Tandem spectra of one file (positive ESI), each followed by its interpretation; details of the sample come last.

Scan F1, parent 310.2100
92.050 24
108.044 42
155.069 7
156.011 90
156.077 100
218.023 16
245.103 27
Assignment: Unknown. Elutes at 186 s.

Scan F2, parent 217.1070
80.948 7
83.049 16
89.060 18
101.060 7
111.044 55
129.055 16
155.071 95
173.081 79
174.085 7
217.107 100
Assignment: Ion formula C10H17O5+; adduct and structure open. Elutes at 259 s.
Annotated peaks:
  m/z 83.049 C5H7O+ (loss of C5H10O4)
  m/z 89.060 C4H9O2+ (loss of C6H8O3)
  m/z 101.060 C5H9O2+ (loss of C5H8O3)
  m/z 111.044 C6H7O2+ (loss of C4H10O3)
  m/z 129.055 C6H9O3+ (loss of C4H8O2)
  m/z 155.071 C8H11O3+ (loss of C2H6O2)
  m/z 173.081 C8H13O4+ (loss of C2H4O)
  m/z 217.107 C10H17O5+ precursor

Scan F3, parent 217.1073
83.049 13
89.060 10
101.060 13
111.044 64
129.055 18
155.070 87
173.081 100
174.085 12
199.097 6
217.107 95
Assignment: Ion formula C10H17O5+; adduct and structure open. Elutes at 198 s.
Annotated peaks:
  m/z 83.049 C5H7O+ (loss of C5H10O4)
  m/z 89.060 C4H9O2+ (loss of C6H8O3)
  m/z 101.060 C5H9O2+ (loss of C5H8O3)
  m/z 111.044 C6H7O2+ (loss of C4H10O3)
  m/z 129.055 C6H9O3+ (loss of C4H8O2)
  m/z 155.070 C8H11O3+ (loss of C2H6O2)
  m/z 173.081 C8H13O4+ (loss of C2H4O)
  m/z 199.097 C10H15O4+ (loss of H2O)
  m/z 217.107 C10H17O5+ precursor

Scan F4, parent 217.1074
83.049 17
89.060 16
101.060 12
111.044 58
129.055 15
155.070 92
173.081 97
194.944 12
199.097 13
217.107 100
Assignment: Ion formula C10H17O5+; adduct and structure open. Elutes at 167 s.
Annotated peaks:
  m/z 83.049 C5H7O+ (loss of C5H10O4)
  m/z 89.060 C4H9O2+ (loss of C6H8O3)
  m/z 101.060 C5H9O2+ (loss of C5H8O3)
  m/z 111.044 C6H7O2+ (loss of C4H10O3)
  m/z 129.055 C6H9O3+ (loss of C4H8O2)
  m/z 155.070 C8H11O3+ (loss of C2H6O2)
  m/z 173.081 C8H13O4+ (loss of C2H4O)
  m/z 199.097 C10H15O4+ (loss of H2O)
  m/z 217.107 C10H17O5+ precursor

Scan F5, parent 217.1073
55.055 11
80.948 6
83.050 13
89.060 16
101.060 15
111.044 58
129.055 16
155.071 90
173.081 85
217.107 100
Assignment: Ion formula C10H17O5+; adduct and structure open. Elutes at 238 s.
Annotated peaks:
  m/z 55.055 C4H7+ (loss of C6H10O5)
  m/z 83.050 C5H7O+ (loss of C5H10O4)
  m/z 89.060 C4H9O2+ (loss of C6H8O3)
  m/z 101.060 C5H9O2+ (loss of C5H8O3)
  m/z 111.044 C6H7O2+ (loss of C4H10O3)
  m/z 129.055 C6H9O3+ (loss of C4H8O2)
  m/z 155.071 C8H11O3+ (loss of C2H6O2)
  m/z 173.081 C8H13O4+ (loss of C2H4O)
  m/z 217.107 C10H17O5+ precursor

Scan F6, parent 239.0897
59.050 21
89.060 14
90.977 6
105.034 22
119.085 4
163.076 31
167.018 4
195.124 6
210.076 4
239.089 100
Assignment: Ion formula C10H16NaO5+; adduct and structure open. This ion alone may not settle the call. Elutes at 233 s.
Annotated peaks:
  m/z 59.050 C3H7O+ (loss of C7H9NaO4)
  m/z 89.060 C4H9O2+ (loss of C6H7NaO3)
  m/z 105.034 C7H5O+ (loss of C3H11NaO4)
  m/z 119.085 C9H11+ (loss of CH5NaO5)
  m/z 163.076 C10H11O2+ (loss of H5NaO3)
  m/z 239.089 C10H16NaO5+ precursor

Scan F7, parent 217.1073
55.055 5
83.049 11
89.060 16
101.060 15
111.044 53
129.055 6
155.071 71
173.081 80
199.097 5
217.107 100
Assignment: Ion formula C10H17O5+; adduct and structure open. Elutes at 218 s.
Annotated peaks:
  m/z 55.055 C4H7+ (loss of C6H10O5)
  m/z 83.049 C5H7O+ (loss of C5H10O4)
  m/z 89.060 C4H9O2+ (loss of C6H8O3)
  m/z 101.060 C5H9O2+ (loss of C5H8O3)
  m/z 111.044 C6H7O2+ (loss of C4H10O3)
  m/z 129.055 C6H9O3+ (loss of C4H8O2)
  m/z 155.071 C8H11O3+ (loss of C2H6O2)
  m/z 173.081 C8H13O4+ (loss of C2H4O)
  m/z 199.097 C10H15O4+ (loss of H2O)
  m/z 217.107 C10H17O5+ precursor

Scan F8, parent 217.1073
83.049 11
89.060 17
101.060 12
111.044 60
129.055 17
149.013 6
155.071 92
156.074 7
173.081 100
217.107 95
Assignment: Ion formula C10H17O5+; adduct and structure open. Elutes at 228 s.
Annotated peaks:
  m/z 83.049 C5H7O+ (loss of C5H10O4)
  m/z 89.060 C4H9O2+ (loss of C6H8O3)
  m/z 101.060 C5H9O2+ (loss of C5H8O3)
  m/z 111.044 C6H7O2+ (loss of C4H10O3)
  m/z 129.055 C6H9O3+ (loss of C4H8O2)
  m/z 155.071 C8H11O3+ (loss of C2H6O2)
  m/z 173.081 C8H13O4+ (loss of C2H4O)
  m/z 217.107 C10H17O5+ precursor

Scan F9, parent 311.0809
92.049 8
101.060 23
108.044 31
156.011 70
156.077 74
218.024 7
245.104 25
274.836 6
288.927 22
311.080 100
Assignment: Neutral formula C12H14N4O4S ([M+H]+); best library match Sulfadimethoxine, SMILES COc1cc(NS(=O)(=O)c2ccc(N)cc2)nc(OC)n1. Ambiguous: Sulfadoxine (COc1ncnc(NS(=O)(=O)c2ccc(N)cc2)c1OC) fits too. (Benzenoids > Benzene and substituted derivatives). Elutes at 193 s.
Annotated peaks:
  m/z 108.044 C6H6NO+
  m/z 156.011 C6H6NO2S+ (loss of C6H9N3O2)
  m/z 156.077 C6H10N3O2+ (loss of C6H5NO2S)
  m/z 218.024 C6H8N3O4S+ (loss of C6H7N)
  m/z 245.104 C12H13N4O2+ (loss of H2O2S)
  m/z 311.080 C12H15N4O4S+ precursor

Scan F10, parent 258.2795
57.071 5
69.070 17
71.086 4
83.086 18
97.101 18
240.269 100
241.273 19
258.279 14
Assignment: Ion C16H36NO+, likely [M+H]+ of C16H35NO; structure open. Elutes at 253 s.
Annotated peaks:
  m/z 57.071 C4H9+
  m/z 69.070 C5H9+ (loss of C11H27NO)
  m/z 71.086 C5H11+ (loss of C11H25NO)
  m/z 83.086 C6H11+ (loss of C10H25NO)
  m/z 97.101 C7H13+ (loss of C9H23NO)
  m/z 240.269 C16H34N+ (loss of H2O)
  m/z 258.279 C16H36NO+ precursor
Candidates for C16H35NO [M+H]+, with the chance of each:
  1-aminohexadecan-2-ol, CCCCCCCCCCCCCCC(O)CN, p=22%
  CCCCCCCCCCCCC(O)CCCN (in silico), p=3%
  other, p=75%

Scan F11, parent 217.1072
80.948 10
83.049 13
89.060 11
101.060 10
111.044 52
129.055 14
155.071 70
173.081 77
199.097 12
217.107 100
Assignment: Ion formula C10H17O5+; adduct and structure open. Elutes at 249 s.
Annotated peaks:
  m/z 83.049 C5H7O+ (loss of C5H10O4)
  m/z 89.060 C4H9O2+ (loss of C6H8O3)
  m/z 101.060 C5H9O2+ (loss of C5H8O3)
  m/z 111.044 C6H7O2+ (loss of C4H10O3)
  m/z 129.055 C6H9O3+ (loss of C4H8O2)
  m/z 155.071 C8H11O3+ (loss of C2H6O2)
  m/z 173.081 C8H13O4+ (loss of C2H4O)
  m/z 199.097 C10H15O4+ (loss of H2O)
  m/z 217.107 C10H17O5+ precursor

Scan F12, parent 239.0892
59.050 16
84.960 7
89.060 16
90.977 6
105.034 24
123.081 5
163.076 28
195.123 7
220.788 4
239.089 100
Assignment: Ion formula C10H16NaO5+; adduct and structure open. This ion alone may not settle the call. Elutes at 192 s.
Annotated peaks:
  m/z 59.050 C3H7O+ (loss of C7H9NaO4)
  m/z 89.060 C4H9O2+ (loss of C6H7NaO3)
  m/z 105.034 C7H5O+ (loss of C3H11NaO4)
  m/z 123.081 C8H11O+ (loss of C2H5NaO4)
  m/z 163.076 C10H11O2+ (loss of H5NaO3)
  m/z 239.089 C10H16NaO5+ precursor

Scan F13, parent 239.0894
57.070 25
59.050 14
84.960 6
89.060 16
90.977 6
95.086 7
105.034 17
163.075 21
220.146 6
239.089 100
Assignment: Ion formula C10H16NaO5+; adduct and structure open. This ion alone may not settle the call. Elutes at 263 s.
Annotated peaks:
  m/z 57.070 C4H9+ (loss of C6H7NaO5)
  m/z 59.050 C3H7O+ (loss of C7H9NaO4)
  m/z 89.060 C4H9O2+ (loss of C6H7NaO3)
  m/z 95.086 C7H11+ (loss of C3H5NaO5)
  m/z 105.034 C7H5O+ (loss of C3H11NaO4)
  m/z 163.075 C10H11O2+ (loss of H5NaO3)
  m/z 239.089 C10H16NaO5+ precursor

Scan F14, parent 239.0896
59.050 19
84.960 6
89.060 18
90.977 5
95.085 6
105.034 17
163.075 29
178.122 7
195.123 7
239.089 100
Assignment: Ion formula C10H16NaO5+; adduct and structure open. This ion alone may not settle the call. Elutes at 243 s.
Annotated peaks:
  m/z 59.050 C3H7O+ (loss of C7H9NaO4)
  m/z 89.060 C4H9O2+ (loss of C6H7NaO3)
  m/z 95.085 C7H11+ (loss of C3H5NaO5)
  m/z 105.034 C7H5O+ (loss of C3H11NaO4)
  m/z 163.075 C10H11O2+ (loss of H5NaO3)
  m/z 239.089 C10H16NaO5+ precursor

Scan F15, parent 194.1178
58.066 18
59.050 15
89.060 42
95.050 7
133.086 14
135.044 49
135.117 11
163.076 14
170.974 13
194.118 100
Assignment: Ion C11H16NO2+, likely [M+H]+ of C11H15NO2; structure open. Elutes at 164 s.
Annotated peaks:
  m/z 58.066 C3H8N+ (loss of C8H8O2)
  m/z 59.050 C3H7O+ (loss of C8H9NO)
  m/z 95.050 C6H7O+ (loss of C5H9NO)
  m/z 135.044 C8H7O2+ (loss of C3H9N)
  m/z 135.117 C10H15+ (loss of CHNO2)
  m/z 163.076 C10H11O2+ (loss of CH5N)
  m/z 194.118 C11H16NO2+ precursor
Candidates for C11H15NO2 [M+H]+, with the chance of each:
  CNC(C)Cc1cccc(C(=O)O)c1 (in silico), p=20%
  other, p=80%

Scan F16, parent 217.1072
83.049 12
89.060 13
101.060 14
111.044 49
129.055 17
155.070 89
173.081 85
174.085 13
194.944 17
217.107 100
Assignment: Ion formula C10H17O5+; adduct and structure open. Elutes at 147 s.
Annotated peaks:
  m/z 83.049 C5H7O+ (loss of C5H10O4)
  m/z 89.060 C4H9O2+ (loss of C6H8O3)
  m/z 101.060 C5H9O2+ (loss of C5H8O3)
  m/z 111.044 C6H7O2+ (loss of C4H10O3)
  m/z 129.055 C6H9O3+ (loss of C4H8O2)
  m/z 155.070 C8H11O3+ (loss of C2H6O2)
  m/z 173.081 C8H13O4+ (loss of C2H4O)
  m/z 217.107 C10H17O5+ precursor

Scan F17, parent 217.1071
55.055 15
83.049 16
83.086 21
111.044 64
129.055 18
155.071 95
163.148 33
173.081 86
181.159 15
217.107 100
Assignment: Ion formula C10H17O5+; adduct and structure open. Elutes at 208 s.
Annotated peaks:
  m/z 55.055 C4H7+ (loss of C6H10O5)
  m/z 83.049 C5H7O+ (loss of C5H10O4)
  m/z 83.086 C6H11+ (loss of C4H6O5)
  m/z 111.044 C6H7O2+ (loss of C4H10O3)
  m/z 129.055 C6H9O3+ (loss of C4H8O2)
  m/z 155.071 C8H11O3+ (loss of C2H6O2)
  m/z 173.081 C8H13O4+ (loss of C2H4O)
  m/z 217.107 C10H17O5+ precursor

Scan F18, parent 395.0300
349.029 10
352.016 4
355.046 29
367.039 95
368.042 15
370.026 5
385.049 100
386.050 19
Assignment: Not annotated. Elutes at 186 s.

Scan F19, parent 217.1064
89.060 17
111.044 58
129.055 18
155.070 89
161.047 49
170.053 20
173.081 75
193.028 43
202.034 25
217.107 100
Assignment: Ion formula C10H17O5+; adduct and structure open. Elutes at 187 s.
Annotated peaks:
  m/z 89.060 C4H9O2+ (loss of C6H8O3)
  m/z 111.044 C6H7O2+ (loss of C4H10O3)
  m/z 129.055 C6H9O3+ (loss of C4H8O2)
  m/z 155.070 C8H11O3+ (loss of C2H6O2)
  m/z 173.081 C8H13O4+ (loss of C2H4O)
  m/z 217.107 C10H17O5+ precursor
Candidates, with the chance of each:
  Lactone G (AA-DEG), O=C1CCCCC(=O)OCCOCCO1 as [M+H]+, p=30%
  bis(2-hydroxyethyl) hexanedioate, O=C(CCCCC(=O)OCCO)OCCO as [M+H-H2O]+, p=10%
  6-[2-(2-hydroxyethoxy)ethoxy]-6-oxohexanoic acid, O=C(O)CCCCC(=O)OCCOCCO as [M+H-H2O]+, p=9%
  other, p=51%

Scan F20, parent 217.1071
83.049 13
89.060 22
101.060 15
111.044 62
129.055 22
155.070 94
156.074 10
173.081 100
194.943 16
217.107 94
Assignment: Ion formula C10H17O5+; adduct and structure open. Elutes at 177 s.
Annotated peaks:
  m/z 83.049 C5H7O+ (loss of C5H10O4)
  m/z 89.060 C4H9O2+ (loss of C6H8O3)
  m/z 101.060 C5H9O2+ (loss of C5H8O3)
  m/z 111.044 C6H7O2+ (loss of C4H10O3)
  m/z 129.055 C6H9O3+ (loss of C4H8O2)
  m/z 155.070 C8H11O3+ (loss of C2H6O2)
  m/z 173.081 C8H13O4+ (loss of C2H4O)
  m/z 217.107 C10H17O5+ precursor

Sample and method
Acquired on: Q Exactive
Run type: medium control
Material: water
Data set: ONR RatStudy
